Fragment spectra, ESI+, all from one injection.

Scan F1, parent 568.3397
568.3381 (25, precursor), 185.0773 (4), 184.0729 (100, C5H15NO4P+), 104.1066 (24, C5H14NO+)
-> LPC 22:6, C30H50NO7P, [M+H]+; lysophosphatidylcholine by its class-specific fragments. The chain is known only by its carbons and double bonds. tR 6.3 min.

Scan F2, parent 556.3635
503.3367 (29), 502.3327 (74), 338.2570 (34), 337.2521 (100, C24H33O+), 319.2428 (42), 248.1258 (14), 227.1419 (15, C16H19O+), 209.1327 (15), 166.0853 (99, C9H12NO2+), 120.0796 (45, C8H10N+ phenylalanine immonium)
-> [M+H]+, C33H49NO6, CC(CCC(=O)NC(Cc1ccccc1)C(=O)O)C1CCC2C3C(O)CC4CC(O)CCC4(C)C3CC(O)C12C, Phe-CA [level 2]. tR 5.6 min.

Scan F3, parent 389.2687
371.2593 (24), 353.2470 (100, C24H33O2+ (2 H2O lost)), 335.2368 (74), 317.2261 (29), 225.1645 (24), 211.1472 (23, C16H19+ (C8H18O4 lost)), 197.1309 (23, C15H17+ (C9H20O4 lost)), 159.1163 (24, C12H15+), 157.1007 (25, C12H13+), 145.1010 (23, C11H13+)
-> Ion formula C24H37O4+; adduct and structure open. Class: Steroids and steroid derivatives. tR 4.9 min.

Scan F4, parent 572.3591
519.3292 (39), 518.3248 (79, C33H44NO4+ (3 H2O lost)), 338.2563 (21), 337.2527 (80), 319.2406 (30, C24H31+), 264.1222 (20, C14H18NO4+), 227.1447 (21), 182.0810 (100, C9H12NO3+), 165.0535 (28, C9H9O3+), 136.0749 (40, C8H10NO+)
-> [M+H]+ of C33H49NO7: Tyr-CA, CC(CCC(=O)NC(Cc1ccc(O)cc1)C(=O)O)C1CCC2C3C(O)CC4CC(O)CCC4(C)C3CC(O)C12C, or an isomer much like it. Class: Steroids and steroid derivatives. tR 5.0 min.
Ranked candidates for C33H49NO7 [M+H]+: Tyr-CA, CC(CCC(=O)NC(Cc1ccc(O)cc1)C(=O)O)C1CCC2C3C(O)CC4CC(O)CCC4(C)C3CC(O)C12C, p=42%; CC(CCC(=O)NC(Cc1ccc(O)cc1)C(=O)O)C1C(O)CC2C3C(O)CC4CC(O)CCC4(C)C3CCC21C (in silico), p=3%; something else, p=55%

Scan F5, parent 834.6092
449.2902 (8), 432.2833 (15), 431.2768 (100, C26H39O5+), 427.3246 (10), 426.3196 (33, C24H44NO5+), 391.2857 (13, C27H37NO+•), 374.2766 (20), 373.2737 (96, C27H35N+•), 356.2676 (30), 355.2627 (81, C24H35O2+)
-> Ion formula C48H84NO10+; adduct and structure open. Class: Steroids and steroid derivatives. tR 5.3 min.

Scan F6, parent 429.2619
429.2611 (100), 427.2542 (7), 355.2622 (19, C24H35O2+ (H3NaO3 lost)), 147.1181 (7), 145.1012 (6, C11H13+)
-> Ion formula C24H38NaO5+; adduct and structure open. tR 4.9 min.
Ranked candidates for C24H38O5 [M+Na]+: 3-Dehydrocholic acid, CC(CCC(=O)O)C1CCC2C3C(O)CC4CC(=O)CCC4(C)C3CC(O)C12C, p=25%; CC1CC(=O)C(C)(CCC(=O)O)C2CCC3(C)C(C(C)CCC(=O)O)CCC3C12, p=5%; Alfaprostol, COC(=O)CCCC=CCC1C(O)CC(O)C1C#CC(O)CCC1CCCCC1, p=4%; 3alpha,6beta,7beta-Trihydroxy-5beta-chol-22-en-24-oic Acid, CC(C=CC(=O)O)C1CCC2C3C(O)C(O)C4CC(O)CCC4(C)C3CCC12C, p=3%; something else, p=63%

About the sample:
Species: Mus musculus
Instrument: maXis
Study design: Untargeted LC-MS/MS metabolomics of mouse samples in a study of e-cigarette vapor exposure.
Run details: method: C18 reversed-phase UHPLC, positive mode, maXis Impact; extract: methanol
Title: SEED - - E-cig
